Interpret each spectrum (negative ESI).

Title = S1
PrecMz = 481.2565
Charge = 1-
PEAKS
78.958;0.146 O3P-
152.995;0.221 C3H6O5P-
217.838;0.056
227.032;0.031
253.217;1.000 C16H29O2-
254.220;0.027
282.252;0.091
283.255;0.053
284.258;0.067
481.253;0.524 C22H42O9P- precursor
//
Fragments are those of a lysophosphatidylglycerol. Mass fits LPG 16:1, C22H43O9P, as [M-H]-. RT 575 s. Collision energy 40.

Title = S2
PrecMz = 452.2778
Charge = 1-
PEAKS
78.958;0.486 O3P-
96.968;0.050 H2O4P-
112.984;0.330
152.995;0.124 C3H6O5P-
171.005;0.113 C3H8O6P-
180.972;0.049
196.037;0.059 C5H11NO5P-
248.960;0.077
255.233;1.000 C16H31O2-
452.279;0.672 C21H43NO7P- precursor
//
Lipid: LPE 16:0 (C21H44NO7P, [M-H]-). RT 576 s. Collision energy 40.

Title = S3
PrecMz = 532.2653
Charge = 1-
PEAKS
78.958;0.161 O3P-
140.011;0.056 C2H7NO4P-
152.995;0.037
196.037;0.063 C5H11NO5P-
218.206;0.081
218.233;0.084
267.233;1.000 C17H31O2-
268.237;0.031
464.278;0.633
532.268;0.028 C25H43NO9P- precursor
//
Ion formula C25H43NO9P-; adduct and structure open. This ion alone may not settle the call. RT 575 s. Collision energy 40.

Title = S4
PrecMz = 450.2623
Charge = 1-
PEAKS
78.958;0.135 O3P-
140.010;0.035
152.994;0.021
196.037;0.058 C5H11NO5P-
218.845;0.033
218.867;0.038
253.186;0.021
253.217;1.000 C16H29O2-
254.220;0.074
450.263;0.347 C21H41NO7P- precursor
//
Fragments are those of a lysophosphatidylethanolamine. Mass fits LPE 16:1, C21H42NO7P, as [M-H]-. Double-bond position and branching are not determined. RT 575 s. Collision energy 40.

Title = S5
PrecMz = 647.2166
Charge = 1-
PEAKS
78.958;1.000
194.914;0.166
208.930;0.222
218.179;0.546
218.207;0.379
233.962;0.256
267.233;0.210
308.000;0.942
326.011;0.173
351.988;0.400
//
No annotation. RT 575 s. Collision energy 40.

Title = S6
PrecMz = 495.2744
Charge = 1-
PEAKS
78.958;0.051 O3P-
152.995;0.114 C3H6O5P-
227.033;0.025
267.233;1.000 C17H31O2-
268.237;0.021
495.273;0.425 C23H44O9P- precursor
//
LPG 17:1, C23H45O9P, [M-H]-; lysophosphatidylglycerol by its class-specific fragments. RT 580 s. Collision energy 40.

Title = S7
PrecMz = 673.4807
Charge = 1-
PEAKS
78.958;0.056 O3P-
110.984;0.062 CH4O4P-
255.233;0.355 C16H31O2-
267.233;1.000 C17H31O2-
423.251;0.044 C20H40O7P-
609.545;0.023
673.482;0.205 C37H70O8P- precursor
//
Likely formula C37H71O8P ([M-H]-, ion C37H70O8P-). Likely class: Glycerophospholipids. RT 576 s. Collision energy 40.
Chance of each structure for C37H71O8P [M-H]-: 16% CCCCCCCC=CCCCCCCCC(=O)OC(COC(=O)CCCCCCCCCCCCCCC)COP(=O)(O)OC; 84% not listed

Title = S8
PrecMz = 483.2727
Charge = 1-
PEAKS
78.958;0.072 O3P-
152.995;0.137 C3H6O5P-
218.852;0.022
227.033;0.024
255.233;1.000 C16H31O2-
256.237;0.025
483.272;0.442 C22H44O9P- precursor
//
Level 3: LPG 16:0 | C22H45O9P | [M-H]-. The spectrum gives chain length, not branching or attachment site. RT 581 s. Collision energy 40.

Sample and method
Organism or sample type: Edwardsiella tarda
Mass spectrometer: Agilent 6470A
Preparation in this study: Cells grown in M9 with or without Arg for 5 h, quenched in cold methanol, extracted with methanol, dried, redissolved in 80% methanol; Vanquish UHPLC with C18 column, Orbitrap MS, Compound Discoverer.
Sample metadata: strain: ATCC 15947; medium: M9 minimal medium; treatment: exogenous L-arginine; time: 5 h; material: Bacterial cells
Title: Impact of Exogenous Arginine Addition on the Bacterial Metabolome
